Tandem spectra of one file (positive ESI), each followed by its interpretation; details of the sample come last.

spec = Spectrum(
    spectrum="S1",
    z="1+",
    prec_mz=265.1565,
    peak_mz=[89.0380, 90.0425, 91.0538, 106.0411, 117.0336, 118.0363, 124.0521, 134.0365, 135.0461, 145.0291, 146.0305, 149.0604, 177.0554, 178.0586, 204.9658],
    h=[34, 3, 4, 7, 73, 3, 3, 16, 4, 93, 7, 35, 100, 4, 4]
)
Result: Feruloylputrescine, COc1cc(C=CC(=O)NCCCCN)ccc1O; C14H20N2O3, [M+H]+. No standard was run. Class: Cinnamic acids and derivatives. RT = 1.9 min.
Possible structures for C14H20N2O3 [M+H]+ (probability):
- Feruloylputrescine, COc1cc(C=CC(=O)NCCCCN)ccc1O: 95%
- other: 5%

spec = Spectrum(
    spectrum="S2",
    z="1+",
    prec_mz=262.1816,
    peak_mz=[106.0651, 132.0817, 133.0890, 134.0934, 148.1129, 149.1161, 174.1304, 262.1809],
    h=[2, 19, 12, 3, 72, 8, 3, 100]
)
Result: Ion formula C16H24NO2+; adduct and structure open. RT = 2.5 min

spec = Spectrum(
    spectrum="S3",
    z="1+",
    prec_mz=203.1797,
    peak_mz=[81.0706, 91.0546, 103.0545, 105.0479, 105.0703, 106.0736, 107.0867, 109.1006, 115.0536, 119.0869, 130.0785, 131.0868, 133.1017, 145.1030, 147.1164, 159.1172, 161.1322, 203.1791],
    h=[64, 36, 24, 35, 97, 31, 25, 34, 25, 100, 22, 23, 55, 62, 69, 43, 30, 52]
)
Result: Ion formula C15H23+; adduct and structure open. RT = 3.4 min

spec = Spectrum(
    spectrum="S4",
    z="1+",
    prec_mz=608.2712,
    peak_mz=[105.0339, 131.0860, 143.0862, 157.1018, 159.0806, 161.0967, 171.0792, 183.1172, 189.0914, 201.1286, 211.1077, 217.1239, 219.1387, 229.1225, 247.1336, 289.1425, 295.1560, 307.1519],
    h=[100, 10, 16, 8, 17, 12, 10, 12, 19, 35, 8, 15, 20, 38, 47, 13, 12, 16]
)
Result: Ion C30H42NO12+, likely [M+NH4]+ of C30H38O12; structure open. Class: Carboxylic acids and derivatives. RT = 3.7 min

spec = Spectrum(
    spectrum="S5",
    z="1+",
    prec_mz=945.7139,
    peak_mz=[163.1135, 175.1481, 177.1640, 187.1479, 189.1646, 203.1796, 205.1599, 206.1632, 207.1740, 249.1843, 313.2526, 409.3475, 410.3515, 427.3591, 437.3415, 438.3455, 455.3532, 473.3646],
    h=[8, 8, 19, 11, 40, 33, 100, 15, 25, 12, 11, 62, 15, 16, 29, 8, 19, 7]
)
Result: Ion formula C60H97O8+; adduct and structure open. Class: Prenol lipids. RT = 4.0 min.
Possible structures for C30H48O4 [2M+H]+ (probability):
- Maslinic acid, CC1(C)CCC2(C(=O)O)CCC3(C)C(=CCC4C5(C)CC(O)C(O)C(C)(C)C5CCC43C)C2C1: 30%
- Corosolic acid, CC1CCC2(C(=O)O)CCC3(C)C(=CCC4C5(C)CC(O)C(O)C(C)(C)C5CCC43C)C2C1C: 24%
- other: 46%

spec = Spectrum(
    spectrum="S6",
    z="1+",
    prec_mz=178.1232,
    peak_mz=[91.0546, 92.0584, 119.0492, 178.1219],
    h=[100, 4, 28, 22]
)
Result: Ion formula C11H16NO+; adduct and structure open. RT = 7.8 min.
Possible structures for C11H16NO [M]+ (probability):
- (2-formylphenyl)methyl-trimethylazanium, C[N+](C)(C)Cc1ccccc1C=O: 21%
- (4-formylphenyl)methyl-trimethylazanium, C[N+](C)(C)Cc1ccc(C=O)cc1: 21%
- trimethyl-(2-oxo-1-phenylethyl)azanium, C[N+](C)(C)C(C=O)c1ccccc1: 5%
- trimethyl(phenacyl)azanium, C[N+](C)(C)CC(=O)c1ccccc1: 5%
- other: 48%

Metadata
Mass spectrometer: Maxis II HD Bruker q-TOF
Preparation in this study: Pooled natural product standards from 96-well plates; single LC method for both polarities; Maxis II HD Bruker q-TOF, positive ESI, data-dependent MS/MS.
Sample metadata: run type: standard
Data set: NIH NPAC ACONN Natural Products 2179 Standards analyzed by untargeted LC-MS/MS in positive ion mode part 2
